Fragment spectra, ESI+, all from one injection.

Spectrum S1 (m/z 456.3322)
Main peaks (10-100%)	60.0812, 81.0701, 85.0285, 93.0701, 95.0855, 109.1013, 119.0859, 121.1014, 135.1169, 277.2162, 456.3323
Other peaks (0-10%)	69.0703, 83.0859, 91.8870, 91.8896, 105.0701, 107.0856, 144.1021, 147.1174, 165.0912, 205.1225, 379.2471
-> [M+H]+ of CAR 18:2;O2, C25H45NO6 (rule-based lipid annotation). Only the carbons, unsaturation and extra oxygens of the chain are known. Elutes at 4.4 min.

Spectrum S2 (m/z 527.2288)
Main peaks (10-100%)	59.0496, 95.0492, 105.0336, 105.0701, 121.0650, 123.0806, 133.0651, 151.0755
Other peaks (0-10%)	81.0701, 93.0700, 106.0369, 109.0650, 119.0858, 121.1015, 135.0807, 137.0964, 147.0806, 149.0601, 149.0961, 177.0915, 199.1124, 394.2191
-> The ion is C29H35O9+. Confidence 1.00. Elutes at 4.6 min.

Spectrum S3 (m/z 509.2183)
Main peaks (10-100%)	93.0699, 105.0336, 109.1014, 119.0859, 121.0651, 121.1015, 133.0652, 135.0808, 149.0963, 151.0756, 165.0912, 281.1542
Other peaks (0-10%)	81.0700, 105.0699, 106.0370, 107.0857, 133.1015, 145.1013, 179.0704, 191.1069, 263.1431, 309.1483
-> Tentative composition C29H33O8+. Another ion of the same compound would help confirm this. Confidence 0.56. Elutes at 4.6 min.

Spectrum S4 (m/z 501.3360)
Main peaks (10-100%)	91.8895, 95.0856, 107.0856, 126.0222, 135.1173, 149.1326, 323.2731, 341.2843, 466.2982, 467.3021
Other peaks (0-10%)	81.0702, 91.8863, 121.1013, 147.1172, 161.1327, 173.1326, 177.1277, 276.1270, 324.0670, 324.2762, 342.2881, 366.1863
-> [M+NH4]+ of C26H45NO5S: Taurolithocholic acid, CC(CCC(=O)NCCS(=O)(=O)O)C1CCC2C3CCC4CC(O)CCC4(C)C3CCC12C, or an isomer much like it. Confidence 0.91. Elutes at 4.6 min.
Chance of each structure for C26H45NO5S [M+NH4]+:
  0.41 Taurolithocholic acid, CC(CCC(=O)NCCS(=O)(=O)O)C1CCC2C3CCC4CC(O)CCC4(C)C3CCC12C
  0.03 CC(CCC(=O)NCCS(=O)(=O)O)C1CCC2C3CCC4CC(O)CCC4(C)C3CC(C)C12
  0.56 something else

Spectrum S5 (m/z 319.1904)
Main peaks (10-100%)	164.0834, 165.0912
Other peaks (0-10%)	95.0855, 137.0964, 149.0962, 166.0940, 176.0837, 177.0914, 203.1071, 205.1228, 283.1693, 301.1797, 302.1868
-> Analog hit: 5'-Carboxy-alpha-chromanol | Cc1c(C)c2c(c(C)c1O)CCC(C)(CCCC(C)C(=O)O)O2 | [M+H]+ | delta -2.0157 | -H2. So [M+H]+ of C19H26O4. Likely change: two fewer hydrogens (one more ring or double bond). The formula is firmer than the structure. Elutes at 4.8 min.

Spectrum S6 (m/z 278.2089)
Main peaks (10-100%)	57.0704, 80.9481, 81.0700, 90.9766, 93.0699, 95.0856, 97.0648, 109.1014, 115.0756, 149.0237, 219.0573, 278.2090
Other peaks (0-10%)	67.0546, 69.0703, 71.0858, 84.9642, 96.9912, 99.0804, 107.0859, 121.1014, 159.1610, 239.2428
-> The ion is C15H29NNaO2+. Another ion of the same compound would help confirm this. Confidence 0.94. Elutes at 4.8 min.

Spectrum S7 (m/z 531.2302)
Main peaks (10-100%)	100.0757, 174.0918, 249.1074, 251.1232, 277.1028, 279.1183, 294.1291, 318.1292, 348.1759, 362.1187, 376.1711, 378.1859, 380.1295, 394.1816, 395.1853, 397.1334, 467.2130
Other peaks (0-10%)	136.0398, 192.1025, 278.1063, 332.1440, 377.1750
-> Not annotated. Elutes at 5.1 min.

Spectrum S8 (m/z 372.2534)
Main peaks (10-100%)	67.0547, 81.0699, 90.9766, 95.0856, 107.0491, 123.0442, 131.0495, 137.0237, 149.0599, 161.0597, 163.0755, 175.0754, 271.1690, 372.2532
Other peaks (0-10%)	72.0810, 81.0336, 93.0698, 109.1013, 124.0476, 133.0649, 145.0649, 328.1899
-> The ion is C23H34NO3+. Likely class: Phenols. Confidence 0.99. Elutes at 5.2 min.

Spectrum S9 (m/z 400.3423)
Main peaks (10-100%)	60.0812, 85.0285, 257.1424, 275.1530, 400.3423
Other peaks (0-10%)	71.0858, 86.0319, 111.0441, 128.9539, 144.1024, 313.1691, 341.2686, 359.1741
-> Fragments are those of a acylcarnitine. Mass fits CAR 16:0, C23H45NO4, as [M+H]+. Elutes at 5.3 min.

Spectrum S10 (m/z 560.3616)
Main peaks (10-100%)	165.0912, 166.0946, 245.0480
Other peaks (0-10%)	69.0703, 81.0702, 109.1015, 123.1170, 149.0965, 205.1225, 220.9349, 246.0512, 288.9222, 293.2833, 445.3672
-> Likely formula C29H50O7S ([M+NH4]+, ion C29H54NO7S+). Confidence 0.95. Elutes at 5.4 min.

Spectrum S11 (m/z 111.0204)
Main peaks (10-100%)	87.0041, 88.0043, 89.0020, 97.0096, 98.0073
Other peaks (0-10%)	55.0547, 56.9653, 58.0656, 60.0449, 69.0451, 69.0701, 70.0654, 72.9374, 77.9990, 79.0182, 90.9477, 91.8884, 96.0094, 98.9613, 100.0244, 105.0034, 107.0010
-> Not annotated. Elutes at 5.5 min.

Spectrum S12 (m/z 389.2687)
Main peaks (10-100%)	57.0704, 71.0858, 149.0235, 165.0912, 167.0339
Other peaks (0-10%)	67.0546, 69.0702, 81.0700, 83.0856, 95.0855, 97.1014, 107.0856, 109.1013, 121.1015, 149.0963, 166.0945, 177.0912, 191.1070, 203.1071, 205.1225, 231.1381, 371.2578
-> The ion is C24H37O4+. Confidence 0.99. Elutes at 5.5 min.

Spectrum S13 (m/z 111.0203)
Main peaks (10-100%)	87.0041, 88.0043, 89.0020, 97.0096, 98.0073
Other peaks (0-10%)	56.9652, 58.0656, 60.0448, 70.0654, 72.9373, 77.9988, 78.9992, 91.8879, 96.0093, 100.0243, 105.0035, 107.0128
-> No confident match or formula. Elutes at 5.7 min.

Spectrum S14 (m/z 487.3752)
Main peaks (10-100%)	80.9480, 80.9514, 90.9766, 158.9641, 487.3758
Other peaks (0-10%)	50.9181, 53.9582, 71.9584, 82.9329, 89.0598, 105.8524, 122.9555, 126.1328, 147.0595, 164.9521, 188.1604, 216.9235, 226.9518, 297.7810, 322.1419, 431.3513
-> Not annotated. Elutes at 5.7 min.

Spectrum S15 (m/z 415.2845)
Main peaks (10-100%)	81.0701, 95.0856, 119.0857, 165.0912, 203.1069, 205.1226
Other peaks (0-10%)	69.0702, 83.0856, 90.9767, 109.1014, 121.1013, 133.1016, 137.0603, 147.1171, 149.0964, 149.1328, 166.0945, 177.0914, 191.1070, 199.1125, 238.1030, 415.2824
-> The ion is C26H39O4+. Confidence 0.99. Elutes at 5.7 min.

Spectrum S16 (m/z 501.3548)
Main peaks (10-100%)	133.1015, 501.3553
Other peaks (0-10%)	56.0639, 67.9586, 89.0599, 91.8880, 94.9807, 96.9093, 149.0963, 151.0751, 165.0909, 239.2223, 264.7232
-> Likely formula C29H50O5 ([M+Na]+, ion C29H50NaO5+). Another ion of the same compound would help confirm this. Confidence 0.92. Elutes at 5.8 min.

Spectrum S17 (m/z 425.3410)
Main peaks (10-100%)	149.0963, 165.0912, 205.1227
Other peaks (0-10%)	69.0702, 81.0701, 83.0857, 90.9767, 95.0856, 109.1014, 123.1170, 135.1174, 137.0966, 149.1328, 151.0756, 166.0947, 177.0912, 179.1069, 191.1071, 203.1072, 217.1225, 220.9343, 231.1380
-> Likely formula C29H44O2 ([M+H]+, ion C29H45O2+). Confidence 0.88. Elutes at 5.9 min.
Chance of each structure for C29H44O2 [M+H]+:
  0.48 alpha-Tocotrienol, CC(C)=CCCC(C)=CCCC(C)=CCCC1(C)CCc2c(C)c(O)c(C)c(C)c2O1
  0.11 C=C(CCC=C(C)CCC=C(C)CCC=C(C)C)CCc1c(C)c(O)c(C)c(C)c1O
  0.05 C=CC(=C(C)CCC=C(C)CCCC(C)C)C1(C)CCc2c(C)c(O)c(C)c(C)c2O1
  0.36 something else

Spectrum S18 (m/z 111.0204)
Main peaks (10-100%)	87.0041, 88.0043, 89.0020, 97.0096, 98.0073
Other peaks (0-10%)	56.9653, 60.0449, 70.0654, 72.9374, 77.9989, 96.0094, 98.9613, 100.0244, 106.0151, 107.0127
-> No annotation. Elutes at 5.9 min.

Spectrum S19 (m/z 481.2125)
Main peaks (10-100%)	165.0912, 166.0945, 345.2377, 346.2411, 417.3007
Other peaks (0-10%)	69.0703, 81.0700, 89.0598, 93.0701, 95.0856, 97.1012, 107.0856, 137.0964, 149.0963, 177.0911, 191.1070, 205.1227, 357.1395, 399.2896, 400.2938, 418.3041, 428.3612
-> No annotation. Elutes at 5.9 min.

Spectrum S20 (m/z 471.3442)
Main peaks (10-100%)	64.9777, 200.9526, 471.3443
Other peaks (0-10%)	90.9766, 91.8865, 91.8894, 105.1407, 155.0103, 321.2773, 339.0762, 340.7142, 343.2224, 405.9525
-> Not annotated. Elutes at 6.1 min.

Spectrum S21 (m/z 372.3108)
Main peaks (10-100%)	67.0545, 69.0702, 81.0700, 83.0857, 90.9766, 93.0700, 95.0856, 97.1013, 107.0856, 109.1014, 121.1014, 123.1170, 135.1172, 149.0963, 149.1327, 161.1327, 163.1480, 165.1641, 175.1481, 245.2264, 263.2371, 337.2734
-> The ion is C21H42NO4+. Confidence 1.00. Elutes at 6.3 min.
